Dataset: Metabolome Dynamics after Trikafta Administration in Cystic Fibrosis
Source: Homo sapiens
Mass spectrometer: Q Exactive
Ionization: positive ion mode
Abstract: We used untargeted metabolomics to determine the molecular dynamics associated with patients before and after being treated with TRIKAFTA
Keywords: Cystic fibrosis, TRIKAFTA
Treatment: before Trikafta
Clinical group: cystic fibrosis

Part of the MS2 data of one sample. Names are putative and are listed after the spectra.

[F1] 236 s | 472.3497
70.0652 11 C4H8N+
72.0807 22 C4H10N+
84.0807 100 C5H10N+
86.0964 18 C5H12N+
101.1072 6 C5H13N2+
129.1022 59 C6H13N2O+
183.1492 6 C10H19N2O+
185.1646 5 C10H21N2O+
197.1649 8 C11H21N2O+
213.1594 4
224.1754 4 C12H22N3O+
231.1708 4 C11H23N2O3+
242.1862 8 C12H24N3O2+
341.2540 8 C17H33N4O3+ loss of C6H13NO2
472.3489 55 C23H46N5O5+ precursor
[F2] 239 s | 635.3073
56.0497 49 C3H6N+
61.0108 20 C2H5S+
70.0652 30 C4H8N+
72.0808 69 C4H10N+
74.0600 57 C3H8NO+
84.0443 15 C4H6NO+
84.0808 15 C5H10N+
101.0710 33 C4H9N2O+
104.0529 81 C4H10NS+
127.0866 28 C6H11N2O+
145.0972 100 C6H13N2O2+
173.0921 66 C7H13N2O3+
175.0900 12 C7H15N2OS+
187.1078 28 C8H15N2O3+
215.1025 12 C9H15N2O4+
247.0745 27
346.1412 13
387.1863 18 C16H27N4O7+
419.1590 45 C16H27N4O7S+
490.2331 17 C20H36N5O7S+ loss of C6H11NO3
500.2170 16 C21H34N5O7S+ loss of C5H13NO3
518.2281 36 C21H36N5O8S+ loss of C5H11NO2
[F3] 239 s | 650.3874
70.0652 5 C4H8N+
84.0808 100 C5H10N+
86.0964 36 C5H12N+
101.1075 4
129.1023 25 C6H13N2O+
136.0759 4
141.1023 4 C7H13N2O+
143.1179 4 C7H15N2O+
168.1132 4 C8H14N3O+
169.0973 4
182.0814 3
186.1237 5 C8H16N3O2+
197.1650 5 C11H21N2O+
271.2126 4
281.1966 4
299.2078 6 C14H27N4O3+
412.2917 5
650.3865 80 C31H52N7O8+ precursor
[F4] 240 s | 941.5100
70.0652 64 C4H8N+
83.0603 10 C4H7N2+
86.0964 13 C5H12N+
95.0604 5 C5H7N2+
97.0760 4
109.0761 4 C6H9N2+
124.0870 100 C6H10N3+
136.0760 21 C8H10NO+
136.0869 4 C7H10N3+
183.1494 9 C10H19N2O+
190.0974 5 C10H12N3O+
209.1034 11 C9H13N4O2+
233.1286 6 C13H17N2O2+
235.1190 9 C11H15N4O2+
242.1283 15 C14H16N3O+
263.1142 6 C12H15N4O3+
281.1242 7
338.1457 4
439.2660 6
654.3267 6
824.4286 5
941.5082 63 C45H69N10O12+ precursor
[F5] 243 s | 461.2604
60.0446 18 C2H6NO+
70.0651 12 C4H8N+
84.0444 8 C4H6NO+
85.0285 3
86.0964 100 C5H12N+
87.0553 5 C3H7N2O+
98.0601 4 C5H8NO+
102.0549 11 C4H8NO2+
126.0550 19 C6H8NO2+
132.1018 6 C6H14NO2+
144.0659 5 C6H10NO3+
154.0498 10 C7H8NO3+
171.0766 7 C7H11N2O3+
189.0869 27 C7H13N2O4+
217.0818 43 C8H13N2O5+
245.1857 28 C12H25N2O3+
330.1652 14 C14H24N3O6+ loss of C6H13NO2
[F6] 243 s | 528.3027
70.0651 100 C4H8N+
84.0444 3
86.0964 21 C5H12N+
102.0550 5 C4H8NO2+
127.0866 9 C6H11N2O+
132.1019 4
155.0815 18 C7H11N2O2+
159.0765 3
183.1492 5 C10H19N2O+
187.0713 6 C7H11N2O4+
200.1393 3
211.1440 5 C11H19N2O2+
243.1337 5 C11H19N2O4+
284.1240 8 C12H18N3O5+
397.2079 8 C18H29N4O6+ loss of C6H13NO2
415.2180 16 C18H31N4O7+ loss of C6H11NO
528.3024 41 C24H42N5O8+ precursor
[F7] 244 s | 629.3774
70.0651 100 C4H8N+
86.0964 15 C5H12N+
112.0869 11 C5H10N3+
113.0709 12 C5H9N2O+
115.0865 8 C5H11N2O+
116.0705 10 C5H10NO2+
120.0807 9 C8H10N+
183.1494 5 C10H19N2O+
195.1128 3
212.1392 4
237.1343 17
254.1608 3
259.1550 6
263.1385 4
367.2454 4 C17H31N6O3+
629.3760 82 C31H49N8O6+ precursor
[F8] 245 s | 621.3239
70.0651 9 C4H8N+
72.0808 12 C4H10N+
84.0444 19 C4H6NO+
84.0808 4 C5H10N+
86.0964 57 C5H12N+
102.0549 8 C4H8NO2+
118.0863 6 C5H12NO2+
120.0808 100 C8H10N+
152.0708 6 C8H10NO2+
181.0606 4
198.0750 4
226.0822 4 C9H12N3O4+
232.1291 7 C9H18N3O4+
233.1646 24 C14H21N2O+
244.0927 4 C9H14N3O5+
261.1595 17 C15H21N2O2+
280.1288 5 C13H18N3O4+
343.1610 7 C14H23N4O6+
361.1711 8 C14H25N4O7+
390.2013 8 C20H28N3O5+
505.2288 5 C24H33N4O8+ loss of C5H12N2O
621.3214 5 C29H45N6O9+ precursor
[F9] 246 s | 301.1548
69.0699 12 C5H9+
74.0236 24 C2H4NO2+
86.0964 30 C5H12N+
112.0758 4
115.0541 4
117.0698 5 C9H9+ loss of C8H12N2O3
118.0651 3
130.0652 35 C9H8N+ loss of C8H13NO3
130.0862 13 C6H12NO2+ loss of C11H9NO
142.0653 5 C10H8N+ loss of C7H13NO3
143.0729 3
144.0808 100 C10H10N+ loss of C7H11NO3
160.0757 5 C10H10NO+ loss of C7H11NO2
170.0600 33 C11H8NO+ loss of C6H13NO2
273.1594 13 C16H21N2O2+ loss of CO
301.1544 45 C17H21N2O3+ precursor
[F10] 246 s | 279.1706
70.0651 6 C4H8N+
86.0964 100 C5H12N+ loss of C10H11NO3
103.0543 4
120.0807 83 C8H10N+ loss of C7H13NO3
149.0233 25 C8H5O3+ loss of C7H18N2
166.0860 9 C9H12NO2+ loss of C6H11NO
219.0563 3
279.1697 10 C15H23N2O3+ precursor
[F11] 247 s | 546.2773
56.0497 10 C3H6N+
69.0699 5 C5H9+
74.0600 39 C3H8NO+
84.0444 32 C4H6NO+
86.0964 87 C5H12N+
100.0757 5 C5H10NO+
101.0710 27 C4H9N2O+
102.0549 39 C4H8NO2+
129.0658 5 C5H9N2O2+
132.1019 14 C6H14NO2+
145.0971 100 C6H13N2O2+
173.0920 72 C7H13N2O3+
197.1283 11 C10H17N2O2+
201.0870 6 C8H13N2O4+
201.1232 10 C9H17N2O3+
215.1389 14 C10H19N2O3+
243.1336 8 C11H19N2O4+
245.1856 11 C12H25N2O3+
302.1342 63 C12H20N3O6+
374.2276 5 C17H32N3O6+ loss of C6H8N2O4
387.2232 12
415.2185 24 C18H31N4O7+ loss of C5H9NO3
[F12] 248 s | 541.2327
70.0651 58 C4H8N+
71.0685 6
72.0808 7 C4H10N+
84.0443 12 C4H6NO+
84.0809 5 C5H10N+
85.0396 12 C3H5N2O+
86.0964 100 C5H12N+
88.0392 6 C3H6NO2+
110.0713 6 C5H8N3+
129.1022 8 C6H13N2O+
135.0675 8
136.0757 55 C8H10NO+
146.0600 23 C9H8NO+
150.0583 12 C5H12NO2S+
188.0704 19 C11H10NO2+
189.0740 6
191.0817 8 C10H11N2O2+
206.0810 8 C11H12NO3+
251.1025 61 C12H15N2O4+
263.1420 31
279.0972 58 C13H15N2O5+
392.1810 10
[F13] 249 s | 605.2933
69.0699 5 C5H9+
70.0651 100 C4H8N+
86.0964 53 C5H12N+
88.0393 5 C3H6NO2+
120.0807 6 C8H10N+
185.0920 5 C8H13N2O3+
213.0869 4
228.1337 3
263.1387 48 C14H19N2O3+
343.1617 8 C14H23N4O6+
378.1653 17 C18H24N3O6+
[F14] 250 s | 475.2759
56.0497 8 C3H6N+
70.0651 4
72.0809 4
74.0600 27 C3H8NO+
84.0443 14 C4H6NO+
86.0964 100 C5H12N+
101.0711 9 C4H9N2O+
102.0549 13 C4H8NO2+
112.0755 4 C6H10NO+
132.1020 6 C6H14NO2+
140.0705 19 C7H10NO2+
168.0655 7 C8H10NO3+
185.0923 7 C8H13N2O3+
187.1440 4
201.1234 7 C9H17N2O3+
203.1025 32 C8H15N2O4+
215.1389 6 C10H19N2O3+
231.0973 54 C9H15N2O5+
233.1490 5 C10H21N2O4+
245.1857 36 C12H25N2O3+
326.1697 3
344.1810 16 C15H26N3O6+ loss of C6H13NO2
[F15] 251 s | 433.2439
70.0651 20 C4H8N+
72.0807 30 C4H10N+
74.0600 4
86.0963 13 C5H12N+
116.0706 46 C5H10NO2+
120.0808 100 C8H10N+
143.1179 22 C7H15N2O+
171.1127 18 C8H15N2O2+
173.1282 4 C8H17N2O2+
215.1386 3
233.1497 4 C10H21N2O4+
263.1387 38 C14H19N2O3+ loss of C8H14N2O2
273.1593 5 C16H21N2O2+ loss of C6H12N2O3
318.1806 9 C17H24N3O3+ loss of C5H9NO2
[F16] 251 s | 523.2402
70.0651 10 C4H8N+
84.0443 16 C4H6NO+
86.0964 38 C5H12N+
88.0392 9 C3H6NO2+
102.0549 15 C4H8NO2+
120.0808 100 C8H10N+
127.0866 5 C6H11N2O+
132.1017 4
136.0757 6 C8H10NO+
143.1180 3
157.0610 3
181.0606 8 C8H9N2O3+
199.0711 5 C8H11N2O4+
217.0817 15 C8H13N2O5+
244.0924 5 C9H14N3O5+
245.0763 30 C9H13N2O6+
279.1701 26 C15H23N2O3+
392.1414 5
[F17] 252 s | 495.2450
60.0446 12 C2H6NO+
70.0651 49 C4H8N+
71.0684 4
74.0602 4 C3H8NO+
84.0444 7 C4H6NO+
86.0964 48 C5H12N+
102.0550 6 C4H8NO2+
103.0543 3
110.0718 4
120.0808 100 C8H10N+
126.0549 11 C6H8NO2+
144.0658 3
154.0500 4
171.0766 5 C7H11N2O3+
173.1285 4 C8H17N2O2+
189.0868 15 C7H13N2O4+
201.1231 4
217.0817 19 C8H13N2O5+
229.1550 4
279.1700 30 C15H23N2O3+
295.1655 4 C15H23N2O4+
364.1480 7
[F18] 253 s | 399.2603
70.0651 100 C4H8N+
86.0964 23 C5H12N+
127.0866 63 C6H11N2O+
155.0814 53 C7H11N2O2+
183.1492 4 C10H19N2O+
229.1544 7 C11H21N2O3+ loss of C8H14N2O2
240.1703 9 C12H22N3O2+ loss of C7H13NO3
245.1858 3
268.1652 23 C13H22N3O3+ loss of C6H13NO2
399.2594 13 C19H35N4O5+ precursor
[F19] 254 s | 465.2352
72.0807 9 C4H10N+
86.0964 100 C5H12N+
88.0391 6 C3H6NO2+
101.0710 3
120.0808 37 C8H10N+
143.1180 3
157.1335 37 C8H17N2O+
166.0862 16 C9H12NO2+
173.1285 6 C8H17N2O2+
175.0867 6 C10H11N2O+
185.1284 21 C9H17N2O2+
200.0706 5 C12H10NO2+
201.1233 5 C9H17N2O3+
235.1072 6 C12H15N2O3+
246.0758 3
263.1021 5 C13H15N2O4+
265.1540 4
281.1129 35 C13H17N2O5+ loss of C9H16N2O2
300.1553 15 C13H22N3O5+ loss of C9H11NO2
[F20] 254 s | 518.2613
70.0652 31 C4H8N+
84.0443 12 C4H6NO+
86.0964 59 C5H12N+
102.0548 9 C4H8NO2+
120.0804 9 C8H10N+
130.0652 100 C9H8N+
132.0808 36 C9H10N+
132.1019 20 C6H14NO2+
144.0807 12 C10H10N+
159.0917 97 C10H11N2+
170.0601 57 C11H8NO+
170.0963 30 C12H12N+
187.0865 11 C11H11N2O+
203.1386 13 C9H19N2O3+
216.1018 58 C13H14NO2+
225.1018 16 C14H13N2O+
271.1075 11 C15H15N2O3+
288.1336 26 C15H18N3O3+
299.1022 18 C16H15N2O4+
316.1289 70 C16H18N3O4+
387.1649 22 C19H23N4O5+ loss of C6H13NO2
501.2348 11 C25H33N4O7+ loss of NH3
[F21] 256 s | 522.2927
70.0651 5 C4H8N+
75.0553 5 C2H7N2O+
86.0964 100 C5H12N+
101.0710 4
120.0808 12 C8H10N+
136.0758 15 C8H10NO+
143.1180 29 C7H15N2O+
165.0548 4 C9H9O3+
171.1128 19 C8H15N2O2+
182.0813 13 C9H12NO3+
193.0975 3
239.1025 7 C11H15N2O4+
239.1756 4
284.1967 9 C14H26N3O3+
341.2180 5 C16H29N4O4+ loss of C9H11NO3
352.1863 14 C17H26N3O5+ loss of C8H14N2O2
[F22] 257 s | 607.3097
55.0545 8 C4H7+
70.0652 75 C4H8N+
72.0808 100 C4H10N+
86.0964 31 C5H12N+
87.0553 10 C3H7N2O+
88.0393 5 C3H6NO2+
104.0528 5
115.0865 4 C5H11N2O+
120.0809 23 C8H10N+
159.0917 5 C10H11N2+
167.0819 5 C8H11N2O2+
169.0972 5 C8H13N2O2+
201.1236 9 C9H17N2O3+
212.1029 8 C9H14N3O3+
214.1186 9 C9H16N3O3+
230.0771 7 C8H12N3O5+
245.1293 5 C14H17N2O2+
329.1455 38 C13H21N4O6+
397.2057 5
414.2364 11
442.2288 11 C19H32N5O7+ loss of C9H11NO2
490.2120 4
[F23] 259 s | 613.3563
70.0652 100 C4H8N+
72.0808 4 C4H10N+
84.0443 11 C4H6NO+
86.0964 37 C5H12N+
98.0601 3
101.0711 6 C4H9N2O+
102.0549 6 C4H8NO2+
127.0866 9 C6H11N2O+
155.0815 27 C7H11N2O2+
183.1492 5 C10H19N2O+
197.1282 4
211.1441 5 C11H19N2O2+
256.1289 4 C11H18N3O4+
284.1242 15 C12H18N3O5+
369.2127 3
397.2068 13 C18H29N4O6+
500.2714 5 C22H38N5O8+ loss of C6H11NO
510.2927 6 C24H40N5O7+ loss of C4H9NO2
613.3544 36 C28H49N6O9+ precursor
[F24] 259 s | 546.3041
70.0651 56 C4H8N+
71.0491 2
84.0444 20 C4H6NO+
86.0964 68 C5H12N+
95.0604 6 C5H7N2+
112.0869 21 C5H10N3+
113.0709 4 C5H9N2O+
115.0866 13 C5H11N2O+
120.0807 16 C8H10N+
129.0658 5 C5H9N2O2+
140.0816 3 C6H10N3O+
166.0863 4 C9H12NO2+
181.0969 7 C9H13N2O2+
208.1081 3 C10H14N3O2+
209.0920 6 C10H13N2O3+
240.1454 9
251.1135 7 C11H15N4O3+
268.1400 14 C11H18N5O3+
279.1710 2
286.1507 10 C11H20N5O4+
399.2341 6 C17H31N6O5+ loss of C9H9NO
546.3029 100 C26H40N7O6+ precursor
[F25] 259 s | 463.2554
60.0446 3
70.0651 100 C4H8N+
86.0964 6 C5H12N+
120.0807 28 C8H10N+
132.1019 3
157.0971 6 C7H13N2O2+
173.1284 4
185.0919 6 C8H13N2O3+
201.1233 4
217.1333 8 C13H17N2O+
219.1337 8 C9H19N2O4+
245.1281 9 C14H17N2O2+
316.1861 12 C14H26N3O5+ loss of C9H9NO
463.2542 20 C23H35N4O6+ precursor

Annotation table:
F1 (472.3497): C23H46N5O5+; most likely C23H45N5O5 as [M+H]+. No structure assigned. Likely class: Polypeptides.
F2 (635.3073): C26H47N6O10S+; most likely C26H46N6O10S as [M+H]+. No structure assigned. Likely class: Carboxylic acids and derivatives.
F3 (650.3874): C31H52N7O8+; most likely C31H51N7O8 as [M+H]+. No structure assigned. Likely class: Polypeptides.
F4 (941.5100): C45H69N10O12+; most likely C45H68N10O12 as [M+H]+. No structure assigned. Likely class: Polypeptides.
F5 (461.2604): C20H37N4O8+; most likely C20H36N4O8 as [M+H]+. No structure assigned. Likely class: Polypeptides.
F6 (528.3027): C24H42N5O8+; most likely C24H41N5O8 as [M+H]+. No structure assigned. Confidence 0.97.
F7 (629.3774): C31H49N8O6+; most likely C31H48N8O6 as [M+H]+. No structure assigned. Likely class: Polypeptides.
Candidates for C31H48N8O6 [M+H]+, with the chance of each: CC(C)CC(N)C(=O)N1CCCC1C(=O)NC(CCCNC(=N)N)C(=O)NC(Cc1ccccc1)C(=O)N1CCCC1C(=O)O (in silico): 9% | CCC(C)C(N)C(=O)N1CCCC1C(=O)NC(CCCNC(=N)N)C(=O)NC(Cc1ccccc1)C(=O)N1CCCC1C(=O)O (in silico): 4% | something else: 87%
F8 (621.3239): C29H45N6O9+; most likely C29H44N6O9 as [M+H]+. No structure assigned. Likely class: Carboxylic acids and derivatives. Confidence 0.99.
Candidates for C29H44N6O9 [M+H]+, with the chance of each: CC(C)CC(NC(=O)C(N)Cc1ccccc1)C(=O)NC(CCC(=O)O)C(=O)NC(CC(N)=O)C(=O)NC(C(=O)O)C(C)C (in silico): 17% | something else: 83%
F9 (301.1548): Ion formula C17H21N2O3+; adduct and structure open.
F10 (279.1706): C15H22N2O3, [M+H]+: H-Leu-Phe-OH or an isomer (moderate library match). CC(C)CC(N)C(=O)NC(Cc1ccccc1)C(=O)O. Compound class: Organic acids and derivatives / Carboxylic acids and derivatives.
F11 (546.2773): C23H40N5O10+; most likely C23H39N5O10 as [M+H]+. No structure assigned. Likely class: Carboxylic acids and derivatives.
F12 (541.2327): C24H37N4O8S+; most likely C24H36N4O8S as [M+H]+. No structure assigned. Likely class: Polypeptides.
Candidates for C24H36N4O8S [M+H]+, with the chance of each: CSCCC(NC(=O)C(CC(C)C)NC(=O)C(Cc1ccc(O)cc1)NC(=O)C(N)CC(=O)O)C(=O)O (in silico): 13% | CCC(C)C(NC(=O)C(Cc1ccc(O)cc1)NC(=O)C(N)CC(=O)O)C(=O)NC(CCSC)C(=O)O (in silico): 4% | something else: 83%
F13 (605.2933): C28H41N6O9+; most likely C28H40N6O9 as [M+H]+. No structure assigned. Likely class: Polypeptides.
Candidates for C28H40N6O9 [M+H]+, with the chance of each: CCC(C)C(N)C(=O)NC(CC(N)=O)C(=O)NC(CC(=O)O)C(=O)N1CCCC1C(=O)NC(Cc1ccccc1)C(=O)O (in silico): 17% | something else: 83%
F14 (475.2759): C21H39N4O8+; most likely C21H38N4O8 as [M+H]+. No structure assigned.
F15 (433.2439): C22H33N4O5+; most likely C22H32N4O5 as [M+H]+. No structure assigned. Likely class: Polypeptides.
Candidates for C22H32N4O5 [M+H]+, with the chance of each: CC(N)C(=O)NC(C(=O)NC(Cc1ccccc1)C(=O)N1CCCC1C(=O)O)C(C)C (in silico): 14% | something else: 86%
F16 (523.2402): C24H35N4O9+; most likely C24H34N4O9 as [M+H]+. No structure assigned.
F17 (495.2450): C23H35N4O8+; most likely C23H34N4O8 as [M+H]+. No structure assigned. Likely class: Polypeptides. Confidence 0.98.
F18 (399.2603): C19H35N4O5+; most likely C19H34N4O5 as [M+H]+. No structure assigned. Likely class: Polypeptides.
F19 (465.2352): C22H33N4O7+; most likely C22H32N4O7 as [M+H]+. No structure assigned. Likely class: Polypeptides.
Candidates for C22H32N4O7 [M+H]+, with the chance of each: CC(C)CC(NC(=O)C(C)N)C(=O)NC(CC(=O)O)C(=O)NC(Cc1ccccc1)C(=O)O (in silico): 14% | CCC(C)C(NC(=O)C(C)N)C(=O)NC(CC(=O)O)C(=O)NC(Cc1ccccc1)C(=O)O (in silico): 3% | something else: 83%
F20 (518.2613): C25H36N5O7+; most likely C25H35N5O7 as [M+H]+. No structure assigned. Likely class: Polypeptides.
Candidates for C25H35N5O7 [M+H]+, with the chance of each: CC(C)CC(NC(=O)C(CCC(=O)O)NC(=O)C(N)Cc1c[nH]c2ccccc12)C(=O)NC(C)C(=O)O (in silico): 7% | CCC(C)C(NC(=O)C(CCC(=O)O)NC(=O)C(N)Cc1c[nH]c2ccccc12)C(=O)NC(C)C(=O)O (in silico): 3% | something else: 90%
F21 (522.2927): C25H40N5O7+; most likely C25H39N5O7 as [M+H]+. No structure assigned. Likely class: Polypeptides. Confidence 0.99.
F22 (607.3097): C28H43N6O9+; most likely C28H42N6O9 as [M+H]+. No structure assigned. Likely class: Carboxylic acids and derivatives.
Candidates for C28H42N6O9 [M+H]+, with the chance of each: CCC(C)C(NC(=O)C(CC(=O)O)NC(=O)C(CC(N)=O)NC(=O)C(N)C(C)C)C(=O)NC(Cc1ccccc1)C(=O)O (in silico): 18% | something else: 82%
F23 (613.3563): C28H49N6O9+; most likely C28H48N6O9 as [M+H]+. No structure assigned. Confidence 0.92.
F24 (546.3041): C26H40N7O6+; most likely C26H39N7O6 as [M+H]+. No structure assigned. Likely class: Polypeptides.
Candidates for C26H39N7O6 [M+H]+, with the chance of each: CC(C)CC(NC(=O)C(CCCNC(=N)N)NC(=O)C1CCC(=O)N1)C(=O)NC(Cc1ccccc1)C(=O)O (in silico): 14% | CCC(C)C(NC(=O)C(CCCNC(=N)N)NC(=O)C1CCC(=O)N1)C(=O)NC(Cc1ccccc1)C(=O)O (in silico): 4% | something else: 82%
F25 (463.2554): C23H35N4O6+; most likely C23H34N4O6 as [M+H]+. No structure assigned. Likely class: Polypeptides.
Candidates for C23H34N4O6 [M+H]+, with the chance of each: CC(C)CC(NC(=O)C(CO)NC(=O)C1CCCN1C(=O)C(N)Cc1ccccc1)C(=O)O (in silico): 19% | CCC(C)C(NC(=O)C(CO)NC(=O)C1CCCN1C(=O)C(N)Cc1ccccc1)C(=O)O (in silico): 4% | something else: 77%
